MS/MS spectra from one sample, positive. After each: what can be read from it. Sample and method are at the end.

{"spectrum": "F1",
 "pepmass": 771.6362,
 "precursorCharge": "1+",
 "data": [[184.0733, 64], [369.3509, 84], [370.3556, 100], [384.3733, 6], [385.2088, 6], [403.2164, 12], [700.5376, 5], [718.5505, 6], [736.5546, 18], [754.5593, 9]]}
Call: SM 39:2;O2, C44H87N2O6P, [M+H]+; sphingomyelin by its class-specific fragments. tR 7.0 min.
Peak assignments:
- 184.0733 C5H15NO4P+

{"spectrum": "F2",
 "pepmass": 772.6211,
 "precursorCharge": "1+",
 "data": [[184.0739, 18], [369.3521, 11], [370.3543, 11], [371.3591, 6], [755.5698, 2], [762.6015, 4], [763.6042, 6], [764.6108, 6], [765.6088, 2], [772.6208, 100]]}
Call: ether phosphatidylcholine; PC O-36:2; C44H86NO7P; [M+H]+. Only the total of carbons and double bonds is known. tR 7.2 min.
Peak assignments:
- 772.6208 C44H87NO7P+ (precursor)
- 369.3521 C27H45+
- 184.0739 C5H15NO4P+

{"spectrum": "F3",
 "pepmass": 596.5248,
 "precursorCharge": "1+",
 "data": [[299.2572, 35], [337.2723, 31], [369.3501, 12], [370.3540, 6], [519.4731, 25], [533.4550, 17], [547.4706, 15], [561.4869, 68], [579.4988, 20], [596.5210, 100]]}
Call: diacylglycerol; DG 15:0_18:2; C36H66O5; [M+NH4]+. Chain lengths come from the fragments; sn-positions and double-bond positions are open. tR 7.3 min.
Peak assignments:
- 596.5210 C36H70NO5+ (precursor)
- 579.4988 C36H67O5+ (loss of NH3)
- 561.4869 C36H65O4+ (loss of H2O + NH3)
- 547.4706 C35H63O4+ (loss of CH7NO)
- 533.4550 C34H61O4+ (loss of C2H9NO)
- 299.2572 C18H35O3+

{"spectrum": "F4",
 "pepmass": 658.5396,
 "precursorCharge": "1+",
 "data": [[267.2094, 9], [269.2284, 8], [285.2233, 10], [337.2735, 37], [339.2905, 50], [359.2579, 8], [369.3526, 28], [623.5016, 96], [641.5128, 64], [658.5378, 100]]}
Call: Lipid: DG 38:6 (C41H68O5, [M+NH4]+). tR 7.4 min.
Peak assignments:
- 658.5378 C41H72NO5+ (precursor)
- 641.5128 C41H69O5+ (loss of NH3)
- 623.5016 C41H67O4+ (loss of H2O + NH3)
- 369.3526 C27H45+
- 359.2579 C23H35O3+
- 339.2905 C21H39O3+
- 337.2735 C21H37O3+
- 285.2233 C20H29O+
- 269.2284 C20H29+

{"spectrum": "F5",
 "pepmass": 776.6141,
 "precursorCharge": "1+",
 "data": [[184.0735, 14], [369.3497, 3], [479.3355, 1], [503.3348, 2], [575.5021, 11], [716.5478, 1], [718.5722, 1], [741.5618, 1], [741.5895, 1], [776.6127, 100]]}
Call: PC 35:0, C43H86NO8P, [M+H]+; phosphatidylcholine by its class-specific fragments. Only the total of carbons and double bonds is known. tR 7.5 min.
Peak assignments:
- 776.6127 C43H87NO8P+ (precursor)
- 718.5722 C40H81NO7P+ (loss of C3H6O)
- 184.0735 C5H15NO4P+

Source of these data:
Sample origin: Rattus norvegicus
Treatment: ad libitum feeding
Feeding state: Fed
Genotype: low capacity runner
Method: reversed phase LC-QTOF
Time: 52 weeks of diet
Material: plasma
Dataset: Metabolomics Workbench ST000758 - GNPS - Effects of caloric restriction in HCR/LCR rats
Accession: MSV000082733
